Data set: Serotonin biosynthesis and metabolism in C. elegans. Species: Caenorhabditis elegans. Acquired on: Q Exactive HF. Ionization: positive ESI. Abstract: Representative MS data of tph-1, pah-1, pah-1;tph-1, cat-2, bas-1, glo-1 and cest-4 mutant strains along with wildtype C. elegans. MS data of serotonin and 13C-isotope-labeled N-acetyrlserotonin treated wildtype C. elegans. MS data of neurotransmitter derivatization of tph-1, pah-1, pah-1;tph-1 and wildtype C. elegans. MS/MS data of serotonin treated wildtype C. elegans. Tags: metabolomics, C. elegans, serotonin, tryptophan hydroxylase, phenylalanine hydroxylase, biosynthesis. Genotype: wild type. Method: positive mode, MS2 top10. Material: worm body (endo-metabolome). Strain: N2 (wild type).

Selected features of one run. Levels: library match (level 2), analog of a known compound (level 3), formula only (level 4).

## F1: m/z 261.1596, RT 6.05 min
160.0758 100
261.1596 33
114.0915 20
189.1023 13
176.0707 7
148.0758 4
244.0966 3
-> Assigned ions: 160.0758 C10H10NO+, 114.0915 C6H12NO+. Ion formula C15H21N2O2+; adduct and structure open. Likely class: Indoles and derivatives.

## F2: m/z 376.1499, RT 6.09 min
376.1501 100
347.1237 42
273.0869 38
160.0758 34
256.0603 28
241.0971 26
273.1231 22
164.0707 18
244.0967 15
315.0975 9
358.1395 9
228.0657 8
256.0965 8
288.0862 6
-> Peaks explained: 347.1237 C17H19N2O6+, 273.0869 C14H13N2O4+. C18H22N3O6+; most likely C18H21N3O6 as [M+H]+. No structure assigned.

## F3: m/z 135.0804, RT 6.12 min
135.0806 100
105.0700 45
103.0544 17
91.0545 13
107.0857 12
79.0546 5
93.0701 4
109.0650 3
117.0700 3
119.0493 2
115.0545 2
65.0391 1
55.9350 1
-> Peaks explained: 105.0700 C8H9+, 103.0544 C8H7+, 91.0545 C7H7+. Ion formula C9H11O+; adduct and structure open.

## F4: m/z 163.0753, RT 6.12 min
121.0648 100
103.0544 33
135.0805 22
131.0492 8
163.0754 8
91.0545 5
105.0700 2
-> Peaks explained: 135.0805 C9H11O+, 121.0648 C8H9O+, 103.0544 C8H7+. Ion formula C10H11O2+; adduct and structure open.

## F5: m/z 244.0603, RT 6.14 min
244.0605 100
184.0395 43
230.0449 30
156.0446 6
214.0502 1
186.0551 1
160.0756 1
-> C13H10NO4+; most likely C13H9NO4 as [M+H]+. No structure assigned.
Structure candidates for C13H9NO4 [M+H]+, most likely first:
  methyl 7-oxo-3H-pyrano[3,2-e]indole-2-carboxylate, COC(=O)c1cc2c(ccc3oc(=O)ccc32)[nH]1 (0.12)
  methyl 4-oxo-1H-[1]benzofuro[3,2-b]pyridine-2-carboxylate, COC(=O)c1cc(=O)c2oc3ccccc3c2[nH]1 (0.03)
  not listed (0.85)

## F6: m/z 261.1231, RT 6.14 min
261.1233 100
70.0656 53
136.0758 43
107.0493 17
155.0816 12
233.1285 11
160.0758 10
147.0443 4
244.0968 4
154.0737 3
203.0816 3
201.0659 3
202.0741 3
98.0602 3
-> Neutral formula C14H16N2O3 ([M+H]+); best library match cyclo(tyrosyl-prolyl), SMILES O=C1C(Cc2ccc(O)cc2)N=C(O)C2CCCN12. Class: Organic acids and derivatives / Carboxylic acids and derivatives.

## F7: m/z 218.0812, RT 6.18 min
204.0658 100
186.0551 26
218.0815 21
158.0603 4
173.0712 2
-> Fragments: 204.0658 C11H10NO3+, 186.0551 C11H8NO2+. C12H12NO3+; most likely C12H11NO3 as [M+H]+. No structure assigned.

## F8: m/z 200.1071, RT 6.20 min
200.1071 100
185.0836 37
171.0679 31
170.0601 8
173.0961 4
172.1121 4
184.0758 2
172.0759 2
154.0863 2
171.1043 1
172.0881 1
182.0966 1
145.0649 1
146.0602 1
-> Ion formula C13H14NO+; adduct and structure open.

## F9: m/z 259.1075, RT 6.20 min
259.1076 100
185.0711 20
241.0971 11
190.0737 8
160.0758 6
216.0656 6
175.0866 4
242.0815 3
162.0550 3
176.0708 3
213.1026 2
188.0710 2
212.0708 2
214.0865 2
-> Assigned ions: 241.0971 C14H13N2O2+, 185.0711 C11H9N2O+, 160.0758 C10H10NO+. Ion formula C14H15N2O3+; adduct and structure open.

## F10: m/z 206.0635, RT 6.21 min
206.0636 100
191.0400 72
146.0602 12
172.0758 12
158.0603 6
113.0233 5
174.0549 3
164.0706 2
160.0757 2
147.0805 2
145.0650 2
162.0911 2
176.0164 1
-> Fragments: 172.0758 C11H10NO+, 158.0603 C10H8NO+, 146.0602 C9H8NO+. Ion C11H12NOS+; neutral C11H11NOS, RDBE 7; structure open.

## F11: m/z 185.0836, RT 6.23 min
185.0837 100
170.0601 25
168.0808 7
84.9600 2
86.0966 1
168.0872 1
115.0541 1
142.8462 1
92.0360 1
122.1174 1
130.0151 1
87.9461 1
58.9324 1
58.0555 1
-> Not annotated.

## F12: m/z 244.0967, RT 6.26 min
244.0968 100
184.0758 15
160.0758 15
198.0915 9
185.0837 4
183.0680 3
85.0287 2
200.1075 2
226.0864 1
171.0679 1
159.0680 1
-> Level 4: C14H14NO3+.
